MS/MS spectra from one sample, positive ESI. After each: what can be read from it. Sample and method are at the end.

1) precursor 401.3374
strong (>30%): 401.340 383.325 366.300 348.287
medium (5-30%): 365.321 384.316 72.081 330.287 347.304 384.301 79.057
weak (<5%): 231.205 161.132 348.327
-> C22H45N2O4+; most likely C22H44N2O4 as [M+H]+. No structure assigned. Eluted at 1286 s.
Peaks: m/z 72.081 C4H10N+; m/z 366.300 C22H40NO3+ (loss of H2O + NH3); m/z 383.325 C22H43N2O3+ (loss of H2O); m/z 401.340 C22H45N2O4+ precursor

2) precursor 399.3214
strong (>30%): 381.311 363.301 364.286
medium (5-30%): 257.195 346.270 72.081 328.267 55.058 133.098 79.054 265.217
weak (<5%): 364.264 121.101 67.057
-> C22H43N2O4+; most likely C22H42N2O4 as [M+H]+. No structure assigned. Eluted at 1163 s.
Peaks: m/z 72.081 C4H10N+; m/z 79.054 C6H7+; m/z 121.101 C9H13+; m/z 133.098 C5H13N2O2+; m/z 265.217 C17H29O2+; m/z 328.267 C22H34NO+ (loss of H9NO3); m/z 363.301 C22H39N2O2+ (loss of 2 H2O); m/z 364.286 C22H38NO3+ (loss of H2O + NH3); m/z 381.311 C22H41N2O3+ (loss of H2O)

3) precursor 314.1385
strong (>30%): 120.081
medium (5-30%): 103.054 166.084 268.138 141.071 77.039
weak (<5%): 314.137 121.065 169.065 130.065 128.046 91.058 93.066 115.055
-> C18H20NO4+; most likely C18H19NO4 as [M+H]+. No structure assigned. Eluted at 1204 s.
Possible structures for C18H19NO4 [M+H]+ (probability): O=C(NC(Cc1ccccc1)C(=O)O)C(O)Cc1ccccc1 (in silico) (0.14); O=C(O)C(Cc1ccccc1)NC1OC(=O)C2C3C=CC(C3)C12 (0.05); none of these (0.81)
Peaks: m/z 77.039 C6H5+; m/z 103.054 C8H7+; m/z 120.081 C8H10N+; m/z 121.065 C8H9O+; m/z 141.071 C11H9+; m/z 314.137 C18H20NO4+ precursor

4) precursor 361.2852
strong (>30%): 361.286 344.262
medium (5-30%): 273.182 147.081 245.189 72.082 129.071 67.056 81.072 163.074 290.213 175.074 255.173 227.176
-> Composition C22H37N2O2+; not identified further. Eluted at 1361 s.
Peaks: m/z 129.071 C10H9+; m/z 147.081 C10H11O+; m/z 227.176 C12H23N2O2+; m/z 290.213 C18H28NO2+ (loss of C4H9N); m/z 344.262 C22H34NO2+ (loss of NH3); m/z 361.286 C22H37N2O2+ precursor

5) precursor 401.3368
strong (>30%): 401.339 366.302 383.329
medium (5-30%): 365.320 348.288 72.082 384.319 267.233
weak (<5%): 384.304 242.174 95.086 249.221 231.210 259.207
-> C22H45N2O4+; most likely C22H44N2O4 as [M+H]+. No structure assigned. Eluted at 1204 s.
Peaks: m/z 95.086 C7H11+; m/z 242.174 C13H24NO3+; m/z 267.233 C17H31O2+; m/z 365.320 C22H41N2O2+ (loss of 2 H2O); m/z 366.302 C22H40NO3+ (loss of H2O + NH3); m/z 383.329 C22H43N2O3+ (loss of H2O); m/z 401.339 C22H45N2O4+ precursor

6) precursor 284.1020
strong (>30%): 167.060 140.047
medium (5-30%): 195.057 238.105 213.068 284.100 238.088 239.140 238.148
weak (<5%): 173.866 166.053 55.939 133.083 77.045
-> C15H14N3O3+; most likely C15H13N3O3 as [M+H]+. No structure assigned. Eluted at 1250 s.
Possible structures for C15H13N3O3 [M+H]+ (probability): 2-(9H-pyrido[3,4-b]indole-3-carbonylamino)propanoic acid, CC(NC(=O)c1cc2c(cn1)[nH]c1ccccc12)C(=O)O (0.48); none of these (0.52)
Peaks: m/z 140.047 C5H6N3O2+; m/z 167.060 C11H7N2+; m/z 195.057 C12H7N2O+ (loss of C3H7NO2); m/z 213.068 C12H9N2O2+ (loss of C3H5NO)

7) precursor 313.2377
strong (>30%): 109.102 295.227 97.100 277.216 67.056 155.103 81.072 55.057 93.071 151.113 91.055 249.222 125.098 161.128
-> Composition C18H33O4+; not identified further. Eluted at 1337 s.
Peaks: m/z 91.055 C7H7+; m/z 93.071 C7H9+; m/z 97.100 C7H13+; m/z 109.102 C8H13+; m/z 151.113 C10H15O+; m/z 249.222 C17H29O+ (loss of CH2O2 + H2O); m/z 277.216 C18H29O2+ (loss of 2 H2O); m/z 295.227 C18H31O3+ (loss of H2O)

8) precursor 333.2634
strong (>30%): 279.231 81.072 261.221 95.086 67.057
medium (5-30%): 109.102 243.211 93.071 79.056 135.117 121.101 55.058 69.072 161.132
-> C18H37O5+; most likely C18H36O5 as [M+H]+. No structure assigned. Eluted at 1188 s.
Possible structures for C18H36O5 [M+H]+ (probability): CCCCCC(O)C(O)CC(O)CCCCCCCCC(=O)O (in silico) (0.05); 9,10,13-trihydroxystearic acid, CCCCCC(O)CCC(O)C(O)CCCCCCCC(=O)O (0.04); 9,12,13-trihydroxyoctadecanoic acid, CCCCCC(O)C(O)CCC(O)CCCCCCCC(=O)O (in silico) (0.03); none of these (0.88)
Peaks: m/z 79.056 C6H7+; m/z 93.071 C7H9+; m/z 95.086 C7H11+; m/z 109.102 C8H13+; m/z 121.101 C9H13+; m/z 135.117 C10H15+; m/z 161.132 C12H17+; m/z 243.211 C18H27+ (loss of H10O5); m/z 261.221 C18H29O+ (loss of H8O4); m/z 279.231 C18H31O2+ (loss of 3 H2O)

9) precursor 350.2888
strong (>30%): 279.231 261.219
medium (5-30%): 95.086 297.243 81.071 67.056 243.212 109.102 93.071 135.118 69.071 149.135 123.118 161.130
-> C18H40NO5+; most likely C18H36O5 as [M+NH4]+. No structure assigned. Eluted at 1189 s.
Possible structures for C18H36O5 [M+NH4]+ (probability): Isophloionolic acid, O=C(O)CCCCCCCC(O)C(O)CCCCCCCCO (0.19); none of these (0.81)
Peaks: m/z 93.071 C7H9+; m/z 95.086 C7H11+; m/z 109.102 C8H13+; m/z 123.118 C9H15+; m/z 135.118 C10H15+; m/z 279.231 C18H31O2+ (loss of H9NO3); m/z 297.243 C18H33O3+ (loss of 2 H2O + NH3)

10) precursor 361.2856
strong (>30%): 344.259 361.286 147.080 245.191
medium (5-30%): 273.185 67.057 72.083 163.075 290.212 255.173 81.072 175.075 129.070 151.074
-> Composition C22H37N2O2+; not identified further. Eluted at 1387 s.
Peaks: m/z 129.070 C10H9+; m/z 147.080 C10H11O+; m/z 163.075 C10H11O2+; m/z 175.075 C11H11O2+; m/z 245.191 C17H25O+; m/z 273.185 C18H25O2+ (loss of C4H12N2); m/z 290.212 C18H28NO2+ (loss of C4H9N); m/z 344.259 C22H34NO2+ (loss of NH3); m/z 361.286 C22H37N2O2+ precursor

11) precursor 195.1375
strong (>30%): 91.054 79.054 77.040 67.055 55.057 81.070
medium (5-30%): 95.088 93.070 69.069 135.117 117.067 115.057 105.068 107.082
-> Composition C12H19O2+; not identified further. Eluted at 1222 s.
Peaks: m/z 67.055 C5H7+; m/z 69.069 C5H9+; m/z 79.054 C6H7+; m/z 81.070 C6H9+; m/z 91.054 C7H7+; m/z 93.070 C7H9+; m/z 135.117 C10H15+ (loss of C2H4O2)

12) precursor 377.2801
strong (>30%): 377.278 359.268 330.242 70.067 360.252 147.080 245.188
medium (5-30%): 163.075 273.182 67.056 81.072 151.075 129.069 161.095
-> Composition C22H37N2O3+; not identified further. Eluted at 1312 s.
Peaks: m/z 129.069 C10H9+; m/z 163.075 C10H11O2+; m/z 245.188 C12H25N2O3+; m/z 330.242 C21H32NO2+ (loss of CH5NO); m/z 359.268 C22H35N2O2+ (loss of H2O); m/z 360.252 C22H34NO3+ (loss of NH3); m/z 377.278 C22H37N2O3+ precursor

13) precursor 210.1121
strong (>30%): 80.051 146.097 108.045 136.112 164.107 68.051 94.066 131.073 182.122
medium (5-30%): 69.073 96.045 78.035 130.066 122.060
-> C11H16NO3+; most likely C11H15NO3 as [M+H]+. No structure assigned. Eluted at 1163 s.
Possible structures for C11H15NO3 [M+H]+ (probability): 2-(2-formylpyrrol-1-yl)-4-methylpentanoic acid, CC(C)CC(C(=O)O)n1cccc1C=O (0.24); 2-(2-formylpyrrol-1-yl)-3-methylpentanoic acid, CCC(C)C(C(=O)O)n1cccc1C=O (0.15); 6-(5-formyl-1H-pyrrol-2-yl)hexanoic acid, O=Cc1ccc(CCCCCC(=O)O)[nH]1 (0.05); none of these (0.56)
Peaks: m/z 80.051 C5H6N+; m/z 94.066 C6H8N+; m/z 96.045 C5H6NO+; m/z 108.045 C6H6NO+; m/z 122.060 C7H8NO+ (loss of C4H8O2); m/z 130.066 C9H8N+ (loss of C2H8O3); m/z 131.073 C9H9N+•; m/z 136.112 C9H14N+ (loss of C2H2O3); m/z 146.097 C10H12N+ (loss of CH2O2 + H2O); m/z 164.107 C10H14NO+ (loss of CH2O2)

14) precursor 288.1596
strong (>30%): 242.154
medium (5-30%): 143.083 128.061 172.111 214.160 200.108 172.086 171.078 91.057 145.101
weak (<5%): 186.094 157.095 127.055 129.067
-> C17H22NO3+; most likely C17H21NO3 as [M+H]+. No structure assigned. Eluted at 1366 s.
Peaks: m/z 145.101 C11H13+; m/z 200.108 C13H14NO+ (loss of C4H8O2); m/z 214.160 C15H20N+ (loss of C2H2O3); m/z 242.154 C16H20NO+ (loss of CH2O2)

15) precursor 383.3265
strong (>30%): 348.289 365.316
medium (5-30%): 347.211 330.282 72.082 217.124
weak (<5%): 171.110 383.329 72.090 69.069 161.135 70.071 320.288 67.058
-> C22H43N2O3+; most likely C22H42N2O3 as [M+H]+. No structure assigned. Eluted at 1423 s.
Peaks: m/z 330.282 C22H36NO+ (loss of 2 H2O + NH3); m/z 348.289 C22H38NO2+ (loss of H2O + NH3); m/z 365.316 C22H41N2O2+ (loss of H2O); m/z 383.329 C22H43N2O3+ precursor

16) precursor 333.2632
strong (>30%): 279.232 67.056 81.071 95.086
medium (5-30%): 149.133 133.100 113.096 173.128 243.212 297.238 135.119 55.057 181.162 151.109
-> Composition C18H37O5+; not identified further. This ion alone may not settle the call. Eluted at 1242 s.
Peaks: m/z 81.071 C6H9+; m/z 95.086 C7H11+; m/z 113.096 C7H13O+; m/z 149.133 C11H17+; m/z 243.212 C18H27+ (loss of H10O5); m/z 279.232 C18H31O2+ (loss of 3 H2O)

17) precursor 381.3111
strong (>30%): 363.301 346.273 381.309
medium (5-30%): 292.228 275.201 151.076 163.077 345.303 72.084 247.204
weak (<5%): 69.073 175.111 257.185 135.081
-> Composition C22H41N2O3+; not identified further. Eluted at 1437 s.
Peaks: m/z 151.076 C9H11O2+; m/z 163.077 C10H11O2+; m/z 247.204 C12H27N2O3+; m/z 292.228 C18H30NO2+ (loss of C4H11NO); m/z 346.273 C22H36NO2+ (loss of H2O + NH3); m/z 363.301 C22H39N2O2+ (loss of H2O); m/z 381.309 C22H41N2O3+ precursor

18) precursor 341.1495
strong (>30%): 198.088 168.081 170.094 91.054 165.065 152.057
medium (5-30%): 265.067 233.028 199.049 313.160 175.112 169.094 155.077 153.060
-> C19H21N2O4+; most likely C19H20N2O4 as [M+H]+. No structure assigned. Eluted at 1180 s.
Peaks: m/z 91.054 C7H7+; m/z 168.081 C12H10N+; m/z 175.112 C12H15O+; m/z 198.088 C10H14O4+•

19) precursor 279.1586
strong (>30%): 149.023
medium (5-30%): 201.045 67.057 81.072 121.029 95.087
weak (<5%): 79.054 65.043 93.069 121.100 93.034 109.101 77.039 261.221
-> [M+H]+ of C16H22O4. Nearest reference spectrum Dibutyl phthalate, CCCCOC(=O)c1ccccc1C(=O)OCCCC; the fit is partial, so an isomer is as likely. Eluted at 1299 s.
Peaks: m/z 79.054 C6H7+; m/z 95.087 C7H11+; m/z 109.101 C8H13+; m/z 121.029 C7H5O2+; m/z 121.100 C9H13+; m/z 149.023 C8H5O3+

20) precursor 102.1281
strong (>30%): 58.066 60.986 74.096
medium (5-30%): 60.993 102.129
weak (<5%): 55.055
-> C6H16N+; most likely C6H15N as [M+H]+. No structure assigned. Eluted at 1327 s.
Possible structures for C6H15N [M+H]+ (probability): Triethylamine, CCN(CC)CC (0.28); hexylamine, CCCCCCN (0.23); methanidyl(pentan-2-yl)azanium, [CH2-][NH2+]C(C)CCC (0.12); none of these (0.37)
Peaks: m/z 58.066 C3H8N+ (loss of C3H8); m/z 74.096 C4H12N+ (loss of C2H4); m/z 102.129 C6H16N+ precursor

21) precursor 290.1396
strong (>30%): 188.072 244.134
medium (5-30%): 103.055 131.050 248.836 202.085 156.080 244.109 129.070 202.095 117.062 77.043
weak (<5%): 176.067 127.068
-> C16H20NO4+; most likely C16H19NO4 as [M+H]+. No structure assigned. Eluted at 1386 s.
Peaks: m/z 103.055 C8H7+; m/z 129.070 C10H9+; m/z 131.050 C9H7O+; m/z 156.080 C11H10N+; m/z 188.072 C11H10NO2+; m/z 244.109 C15H16O3+•; m/z 244.134 C15H18NO2+ (loss of CH2O2)

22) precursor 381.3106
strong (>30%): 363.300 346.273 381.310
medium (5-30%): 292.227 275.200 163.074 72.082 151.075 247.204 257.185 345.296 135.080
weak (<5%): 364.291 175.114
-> Composition C22H41N2O3+; not identified further. Eluted at 1460 s.
Peaks: m/z 72.082 C4H10N+; m/z 135.080 C9H11O+; m/z 151.075 C9H11O2+; m/z 247.204 C12H27N2O3+; m/z 257.185 C13H25N2O3+; m/z 292.227 C18H30NO2+ (loss of C4H11NO); m/z 346.273 C22H36NO2+ (loss of H2O + NH3); m/z 363.300 C22H39N2O2+ (loss of H2O); m/z 381.310 C22H41N2O3+ precursor

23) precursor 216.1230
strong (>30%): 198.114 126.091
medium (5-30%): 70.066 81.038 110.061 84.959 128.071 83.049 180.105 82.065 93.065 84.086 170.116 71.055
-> Composition C10H18NO4+; not identified further. Eluted at 1360 s.
Peaks: m/z 70.066 C4H8N+; m/z 82.065 C5H8N+; m/z 83.049 C5H7O+; m/z 110.061 C6H8NO+; m/z 126.091 C7H12NO+ (loss of C3H6O3); m/z 128.071 C6H10NO2+ (loss of C4H8O2); m/z 198.114 C10H16NO3+ (loss of H2O)

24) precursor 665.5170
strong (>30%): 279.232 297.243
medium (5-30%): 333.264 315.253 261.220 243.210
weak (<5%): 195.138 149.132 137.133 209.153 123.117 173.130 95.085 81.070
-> Composition C36H73O10+; not identified further. Eluted at 1288 s.
Peaks: m/z 279.232 C18H31O2+; m/z 297.243 C18H33O3+; m/z 315.253 C18H35O4+; m/z 333.264 C18H37O5+

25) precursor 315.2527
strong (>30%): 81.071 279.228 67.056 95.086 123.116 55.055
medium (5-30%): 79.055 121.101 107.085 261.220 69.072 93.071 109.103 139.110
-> Composition C18H35O4+; not identified further. Eluted at 1257 s.
Peaks: m/z 55.055 C4H7+; m/z 79.055 C6H7+; m/z 81.071 C6H9+; m/z 93.071 C7H9+; m/z 95.086 C7H11+; m/z 107.085 C8H11+; m/z 109.103 C8H13+; m/z 121.101 C9H13+; m/z 123.116 C9H15+; m/z 261.220 C18H29O+ (loss of 3 H2O)

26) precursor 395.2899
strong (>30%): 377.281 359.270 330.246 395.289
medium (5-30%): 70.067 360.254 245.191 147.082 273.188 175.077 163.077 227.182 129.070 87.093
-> Composition C22H39N2O4+; not identified further. Eluted at 1297 s.
Peaks: m/z 129.070 C10H9+; m/z 163.077 C10H11O2+; m/z 175.077 C11H11O2+; m/z 245.191 C17H25O+; m/z 330.246 C21H32NO2+ (loss of CH7NO2); m/z 359.270 C22H35N2O2+ (loss of 2 H2O); m/z 360.254 C22H34NO3+ (loss of H2O + NH3); m/z 377.281 C22H37N2O3+ (loss of H2O); m/z 395.289 C22H39N2O4+ precursor

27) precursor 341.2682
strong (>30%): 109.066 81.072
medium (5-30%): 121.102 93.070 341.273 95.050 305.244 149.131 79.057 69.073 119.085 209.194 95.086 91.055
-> Composition C20H37O4+; not identified further. Eluted at 1454 s.
Peaks: m/z 91.055 C7H7+; m/z 93.070 C7H9+; m/z 95.050 C6H7O+; m/z 95.086 C7H11+; m/z 109.066 C7H9O+; m/z 119.085 C9H11+; m/z 121.102 C9H13+; m/z 341.273 C20H37O4+ precursor

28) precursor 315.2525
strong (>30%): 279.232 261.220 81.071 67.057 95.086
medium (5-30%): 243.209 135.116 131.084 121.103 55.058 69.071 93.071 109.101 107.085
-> C18H35O4+; most likely C18H34O4 as [M+H]+. No structure assigned. Eluted at 1188 s.
Peaks: m/z 69.071 C5H9+; m/z 81.071 C6H9+; m/z 93.071 C7H9+; m/z 95.086 C7H11+; m/z 107.085 C8H11+; m/z 109.101 C8H13+; m/z 121.103 C9H13+; m/z 135.116 C10H15+; m/z 261.220 C18H29O+ (loss of 3 H2O); m/z 279.232 C18H31O2+ (loss of 2 H2O)

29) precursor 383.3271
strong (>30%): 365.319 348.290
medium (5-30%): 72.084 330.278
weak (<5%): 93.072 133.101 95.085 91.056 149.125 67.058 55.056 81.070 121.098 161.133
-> C22H43N2O3+; most likely C22H42N2O3 as [M+H]+. No structure assigned. Eluted at 1355 s.
Peaks: m/z 330.278 C22H36NO+ (loss of 2 H2O + NH3); m/z 348.290 C22H38NO2+ (loss of H2O + NH3); m/z 365.319 C22H41N2O2+ (loss of H2O)

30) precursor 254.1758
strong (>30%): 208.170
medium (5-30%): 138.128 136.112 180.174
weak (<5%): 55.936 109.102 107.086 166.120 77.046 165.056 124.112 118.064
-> C14H24NO3+; most likely C14H23NO3 as [M+H]+. No structure assigned. Class: Carboxylic acids and derivatives. Eluted at 1324 s.
Possible structures for C14H23NO3 [M+H]+ (probability): CC(C)C1CC(C2CC(C(C)C)C(=O)O2)NC1=O (0.07); CC(C)CC(NC1=CC(=O)CC(C)(C)C1)C(=O)O (in silico) (0.03); none of these (0.90)
Peaks: m/z 136.112 C9H14N+; m/z 138.128 C9H16N+; m/z 208.170 C13H22NO+ (loss of CH2O2)

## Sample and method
Source given for the study: vinegar
MS platform: Agilent 5977B,  TripleTOF5600
Sample metadata: material: commercial vinegar
Dataset: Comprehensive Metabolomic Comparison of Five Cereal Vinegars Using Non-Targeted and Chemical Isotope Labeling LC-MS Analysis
Tags: GC-MS, LC-MS
